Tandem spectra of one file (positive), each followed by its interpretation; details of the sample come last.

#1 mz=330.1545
330.1550[100] (C15H24NO7+ (precursor))
134.0811[92] (C5H12NO3+ (C10H12O4 lost))
142.0863[91] (C7H12NO2+ (C8H12O5 lost))
312.1427[58] (C15H22NO6+ (H2O lost))
214.1073[56] (C10H16NO4+ (C5H8O3 lost))
117.0546[54] (C5H9O3+)
197.0808[53] (C10H13O4+ (C5H11NO3 lost))
178.0862[27] (C10H12NO2+ (C5H12O5 lost))
294.1333[27] (C15H20NO5+ (2 H2O lost))
240.1227[25] (C12H18NO4+ (C3H6O3 lost))
116.0706[24] (C5H10NO2+)
124.0757[21] (C7H10NO+)
229.1549[19]
252.1230[17] (C13H18NO4+ (C2H6O3 lost))
196.0967[16] (C10H14NO3+ (C5H10O4 lost))
179.0894[13]
270.1336[12] (C13H20NO5+ (C2H4O2 lost))
211.1075[11]
150.0915[11] (C9H12NO+ (C6H12O6 lost))
180.0920[10]
154.0862[10] (C8H12NO2+ (C7H12O5 lost))
222.1124[9] (C12H16NO3+ (C3H8O4 lost))
187.1437[9]
276.1226[9] (C15H18NO4+ (3 H2O lost))
232.1178[7] (C10H18NO5+ (C5H6O2 lost))
285.0458[7]
136.0758[7] (C8H10NO+ (C7H14O6 lost))
213.1235[6]
Assignment: The ion is C15H24NO7+. It comes off at 1.5 min.

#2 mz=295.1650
295.1651[100] (C15H23N2O4+ (precursor))
120.0807[54] (C8H10N+ (C7H13NO4 lost))
166.0862[49] (C9H12NO2+ (C6H11NO2 lost))
278.1022[8]
178.0862[6] (C10H12NO2+ (C5H11NO2 lost))
232.0967[5] (C13H14NO3+ (C2H9NO lost))
186.0913[5] (C12H12NO+ (C3H11NO3 lost))
130.0498[5] (C5H8NO3+ (C10H15NO lost))
161.1073[4] (C10H13N2+ (C5H10O4 lost))
167.0896[3]
180.1018[3] (C10H14NO2+ (C5H9NO2 lost))
121.0840[3]
277.1547[2] (C15H21N2O3+ (H2O lost))
Assignment: The ion is C15H23N2O4+. It comes off at 1.6 min.

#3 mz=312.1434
312.1442[100] (C15H22NO6+ (precursor))
294.1335[35] (C15H20NO5+ (H2O lost))
178.0863[24] (C10H12NO2+ (C5H10O4 lost))
295.1652[19]
222.1124[18] (C12H16NO3+ (C3H6O3 lost))
196.0967[15] (C10H14NO3+ (C5H8O3 lost))
276.1228[12] (C15H18NO4+ (2 H2O lost))
214.1073[12] (C10H16NO4+ (C5H6O2 lost))
220.0970[11] (C12H14NO3+ (C3H8O3 lost))
252.1231[10] (C13H18NO4+ (C2H4O2 lost))
234.1124[10] (C13H16NO3+ (C2H6O3 lost))
136.0757[10] (C8H10NO+ (C7H12O5 lost))
277.1549[9]
197.0807[7] (C10H13O4+ (C5H9NO2 lost))
116.0707[6] (C5H10NO2+ (C10H12O4 lost))
150.0912[6] (C9H12NO+ (C6H10O5 lost))
238.1076[6] (C12H16NO4+ (C3H6O2 lost))
192.1019[6] (C11H14NO2+ (C4H8O4 lost))
124.0757[5] (C7H10NO+ (C8H12O5 lost))
293.1495[5]
164.0343[5] (C8H6NO3+ (C7H16O3 lost))
195.1130[5]
248.1286[4] (C14H18NO3+ (CH2O2 + H2O lost))
264.1229[4] (C14H18NO4+ (CH4O2 lost))
206.1177[4] (C12H16NO2+ (C3H6O4 lost))
140.0705[4] (C7H10NO2+ (C8H12O4 lost))
142.0862[4] (C7H12NO2+ (C8H10O4 lost))
204.1021[4] (C12H14NO2+ (C3H8O4 lost))
Assignment: The ion is C15H22NO6+. It comes off at 1.7 min.

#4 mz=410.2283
215.1391[100] (C10H19N2O3+ (C10H13NO3 lost))
178.0863[42] (C10H12NO2+)
116.0706[28] (C5H10NO2+)
150.0914[13] (C9H12NO+)
392.2177[11] (C20H30N3O5+ (H2O lost))
249.1596[10] (C14H21N2O2+ (C6H11NO4 lost))
410.2263[8] (C20H32N3O6+ (precursor))
216.1427[5]
Assignment: Ion C20H32N3O6+, likely [M+H]+ of C20H31N3O6; structure open. It comes off at 1.7 min.

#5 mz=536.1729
536.1738[100] (C23H31NNaO12+ (precursor))
392.1315[22] (C17H23NNaO8+ (C6H8O4 lost))
518.1630[5] (C23H29NNaO11+ (H2O lost))
393.1348[2]
374.1216[1] (C17H21NNaO7+ (C6H10O5 lost))
519.1665[1]
Assignment: Ion C23H31NNaO12+, likely [M+Na]+ of C23H31NO12; structure open. Likely class: Organooxygen compounds. It comes off at 1.7 min.
Ranked candidates for C23H31NO12 [M+Na]+: Methoxyhygromycin A, COC1C(O)C(O)C(NC(=O)C(C)=Cc2ccc(OC3OC(C(C)=O)C(O)C3O)c(O)c2)C(O)C1O (0.43) | CC(=O)C1OC(Oc2ccc(CC(C)C(=O)NC3C(O)C(O)C4OCOC4C3O)cc2O)C(O)C1O (in silico) (0.04) | not listed (0.53)

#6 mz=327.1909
178.0862[100] (C10H12NO2+ (C6H15NO3 lost))
150.0914[30] (C9H12NO+ (C7H15NO4 lost))
309.1808[18] (C16H25N2O4+ (H2O lost))
327.1910[6] (C16H27N2O5+ (precursor))
179.0895[6]
Assignment: Tentative composition C16H27N2O5+. It comes off at 1.8 min.

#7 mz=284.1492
266.1386[100] (C14H20NO4+ (H2O lost))
120.0808[61] (C8H10N+ (C6H12O5 lost))
171.0804[45] (C12H11O+ (C2H11NO4 lost))
284.1491[38] (C14H22NO5+ (precursor))
162.0913[30] (C10H12NO+ (C4H10O4 lost))
145.0648[25] (C10H9O+ (C4H13NO4 lost))
224.1282[19] (C12H18NO3+ (C2H4O2 lost))
206.1176[16] (C12H16NO2+ (C2H6O3 lost))
188.1069[16] (C12H14NO+ (C2H8O4 lost))
143.0856[14] (C11H11+ (C3H11NO5 lost))
129.0698[13] (C10H9+ (C4H13NO5 lost))
117.0699[13] (C9H9+ (C5H13NO5 lost))
242.1386[13] (C12H20NO4+ (C2H2O lost))
248.1281[12] (C14H18NO3+ (2 H2O lost))
189.0910[10] (C12H13O2+ (C2H9NO3 lost))
153.0698[9] (C12H9+ (C2H13NO5 lost))
267.1428[8]
147.0805[6] (C10H11O+ (C4H11NO4 lost))
207.1016[6] (C12H15O3+ (C2H7NO2 lost))
230.1176[4] (C14H16NO2+ (3 H2O lost))
197.1285[4]
Assignment: Ion C14H22NO5+, likely [M+H]+ of C14H21NO5; structure open. It comes off at 1.8 min.
Ranked candidates for C14H21NO5 [M+H]+: CC(=O)NC(Cc1ccccc1)C(O)C(O)C(O)CO (in silico) (0.21) | not listed (0.79)

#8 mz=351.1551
351.1551[100] (C17H23N2O6+ (precursor))
291.1339[23] (C15H19N2O4+ (C2H4O2 lost))
236.0665[6]
278.1263[3] (C14H18N2O4+•)
178.0863[3] (C10H12NO2+ (C7H11NO4 lost))
292.1183[2] (C15H18NO5+ (C2H5NO lost))
334.1274[2] (C17H20NO6+ (NH3 lost))
246.0511[2]
220.0969[2] (C12H14NO3+ (C5H9NO3 lost))
292.1373[2]
262.0824[2]
237.0503[2] (C10H9N2O5+ (C7H14O lost))
288.0976[1]
229.0970[1] (C13H13N2O2+ (C4H10O4 lost))
334.1035[1]
136.0756[1] (C8H10NO+)
236.0912[1] (C12H14NO4+ (C5H9NO2 lost))
306.1082[1]
278.0773[1]
150.0915[1] (C9H12NO+)
116.0706[1] (C5H10NO2+)
153.1022[1] (C8H13N2O+ (C9H10O5 lost))
Assignment: Tentative composition C17H23N2O6+. Another ion of the same compound would help confirm this. It comes off at 1.8 min.

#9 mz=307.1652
217.0972[100] (C12H13N2O2+ (C4H10O2 lost))
290.1386[48] (C16H20NO4+ (NH3 lost))
272.1281[32] (C16H18NO3+ (H2O + NH3 lost))
276.1231[9] (C15H18NO4+ (CH5N lost))
271.1442[8] (C16H19N2O2+ (2 H2O lost))
218.1007[6]
307.1653[4] (C16H23N2O4+ (precursor))
230.1176[4] (C14H16NO2+ (C2H7NO2 lost))
Assignment: The ion is C16H23N2O4+. Likely class: Indoles and derivatives. It comes off at 1.9 min.

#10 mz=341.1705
341.1708[100] (C16H25N2O6+ (precursor))
154.0737[15] (C7H10N2O2+•)
210.1363[8] (C11H18N2O2+•)
295.1653[3] (C15H23N2O4+ (CH2O2 lost))
226.0948[2] (C10H14N2O4+•)
323.1603[1] (C16H23N2O5+ (H2O lost))
109.0760[1] (C6H9N2+)
277.1543[1] (C15H21N2O3+ (CH2O2 + H2O lost))
Assignment: Ion C16H25N2O6+, likely [M+H]+ of C16H24N2O6; structure open. Likely class: Carboxylic acids and derivatives. It comes off at 2.0 min.

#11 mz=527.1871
160.0605[100] (C6H10NO4+)
177.0546[78] (C10H9O3+)
100.0393[40] (C4H6NO2+)
192.0865[28] (C7H14NO5+)
114.0550[8] (C5H8NO2+)
368.1339[7] (C17H22NO8+ (C6H9NO4 lost))
178.0580[6]
411.2357[4]
Assignment: Ion C23H31N2O12+, likely [M+H]+ of C23H30N2O12; structure open. Likely class: Organooxygen compounds. It comes off at 2.0 min.
Ranked candidates for C23H30N2O12 [M+H]+: CC(=Cc1ccc(OC2OC(C(C)=NO)C(O)C2O)c(O)c1)C(=O)NC1C(O)C(O)C2OCOC2C1O (0.47) | not listed (0.53)

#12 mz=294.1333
178.0863[100] (C10H12NO2+ (C5H8O3 lost))
234.1125[32] (C13H16NO3+ (C2H4O2 lost))
294.1336[27] (C15H20NO5+ (precursor))
150.0914[26] (C9H12NO+ (C6H8O4 lost))
206.0812[24] (C11H12NO3+ (C4H8O2 lost))
192.1018[16] (C11H14NO2+ (C4H6O3 lost))
216.1020[14] (C13H14NO2+ (C2H6O3 lost))
276.1230[11] (C15H18NO4+ (H2O lost))
206.1177[10] (C12H16NO2+ (C3H4O3 lost))
136.0756[9] (C8H10NO+ (C7H10O4 lost))
248.1757[7]
108.0808[6] (C7H10N+ (C8H10O5 lost))
196.0968[6] (C10H14NO3+ (C5H6O2 lost))
179.1179[6]
137.0596[6] (C8H9O2+ (C7H11NO3 lost))
188.1067[5] (C12H14NO+ (C3H6O4 lost))
179.0895[5]
235.1441[5]
174.0916[5] (C11H12NO+ (C4H8O4 lost))
258.1126[5] (C15H16NO3+ (2 H2O lost))
146.0964[4] (C10H12N+ (C5H8O5 lost))
Assignment: The ion is C15H20NO5+. It comes off at 2.0 min.

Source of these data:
Organism: Streptomyces sp.
Mass spectrometer: Q Exactive
Preparation in this study: Strains grown 14 days at 28 C on solid ISP-2 in 96-deep-well plates, extracted with methanol by sonication, dried, redissolved in 50% methanol. Kinetex C18 UHPLC, Q Exactive, positive mode DDA.
This injection: medium: ISP-2 agar; material: culture extract; extract: methanol; method: C18 reversed phase, positive mode DDA, Q Exactive; time: 14 days
Title: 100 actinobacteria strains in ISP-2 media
